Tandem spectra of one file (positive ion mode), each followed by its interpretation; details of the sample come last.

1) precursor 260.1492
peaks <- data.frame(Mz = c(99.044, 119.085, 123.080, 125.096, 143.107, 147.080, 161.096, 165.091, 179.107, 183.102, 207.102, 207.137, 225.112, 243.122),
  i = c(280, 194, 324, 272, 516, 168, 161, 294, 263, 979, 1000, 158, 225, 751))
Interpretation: Composition C12H22NO5+; not identified further. It comes off at 2.1 min.
Peak formulas, by exact mass: 99.044: C5H7O2+ | 119.085: C9H11+ | 143.107: C8H15O2+ | 147.080: C10H11O+ | 161.096: C11H13O+ | 165.091: C10H13O2+ | 179.107: C11H15O2+ | 183.102: C10H15O3+ | 207.102: C12H15O3+ | 225.112: C12H17O4+ | 243.122: C12H19O5+

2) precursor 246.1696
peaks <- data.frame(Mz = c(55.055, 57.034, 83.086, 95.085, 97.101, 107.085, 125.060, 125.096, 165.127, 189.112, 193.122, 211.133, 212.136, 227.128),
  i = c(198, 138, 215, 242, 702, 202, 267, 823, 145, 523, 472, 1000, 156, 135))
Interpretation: Likely formula C12H20O4 ([M+NH4]+, ion C12H24NO4+). It comes off at 2.1 min.
Peak formulas, by exact mass: 55.055: C4H7+ | 57.034: C3H5O+ | 83.086: C6H11+ | 95.085: C7H11+ | 97.101: C7H13+ | 107.085: C8H11+ | 125.060: C7H9O2+ | 165.127: C11H17O+ | 189.112: C9H17O4+ | 193.122: C12H17O2+ | 211.133: C12H19O3+

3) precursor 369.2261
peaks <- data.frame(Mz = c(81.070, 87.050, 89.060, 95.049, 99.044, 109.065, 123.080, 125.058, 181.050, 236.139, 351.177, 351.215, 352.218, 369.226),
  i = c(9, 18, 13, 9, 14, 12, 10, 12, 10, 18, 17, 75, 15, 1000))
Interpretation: Ion formula probably C20H33O6+. It comes off at 2.1 min.
Peak formulas, by exact mass: 81.070: C6H9+ | 89.060: C4H9O2+ | 95.049: C6H7O+ | 99.044: C5H7O2+ | 109.065: C7H9O+ | 181.050: C9H9O4+ | 236.139: C14H20O3+• | 351.215: C20H31O5+ | 369.226: C20H33O6+ precursor

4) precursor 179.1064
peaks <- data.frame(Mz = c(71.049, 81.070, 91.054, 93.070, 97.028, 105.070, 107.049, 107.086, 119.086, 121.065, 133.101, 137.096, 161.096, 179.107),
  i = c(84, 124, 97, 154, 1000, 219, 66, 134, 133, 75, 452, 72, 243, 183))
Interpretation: Composition C11H15O2+; not identified further. It comes off at 2.1 min.
Peak formulas, by exact mass: 71.049: C4H7O+ | 81.070: C6H9+ | 91.054: C7H7+ | 93.070: C7H9+ | 97.028: C5H5O2+ | 105.070: C8H9+ | 107.049: C7H7O+ | 107.086: C8H11+ | 119.086: C9H11+ | 121.065: C8H9O+ | 137.096: C9H13O+ | 161.096: C11H13O+ | 179.107: C11H15O2+ precursor

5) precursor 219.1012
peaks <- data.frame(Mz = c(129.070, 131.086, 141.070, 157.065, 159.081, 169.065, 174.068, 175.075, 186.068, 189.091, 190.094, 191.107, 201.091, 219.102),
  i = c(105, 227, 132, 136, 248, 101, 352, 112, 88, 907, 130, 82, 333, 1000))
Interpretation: Composition C13H15O3+; not identified further. It comes off at 2.1 min.
Peak formulas, by exact mass: 129.070: C10H9+ | 131.086: C10H11+ | 141.070: C11H9+ | 157.065: C11H9O+ | 159.081: C11H11O+ | 169.065: C12H9O+ | 174.068: C11H10O2+• | 175.075: C11H11O2+ | 189.091: C12H13O2+ | 191.107: C12H15O2+ | 201.091: C13H13O2+ | 219.102: C13H15O3+ precursor

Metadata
Species: Homo sapiens
Acquired on: Q Exactive
Run details: extract: ethanol-water (9:1); material: oral cavity swab; method: C18 reverse phase, positive ESI, Q Exactive; time: day 4
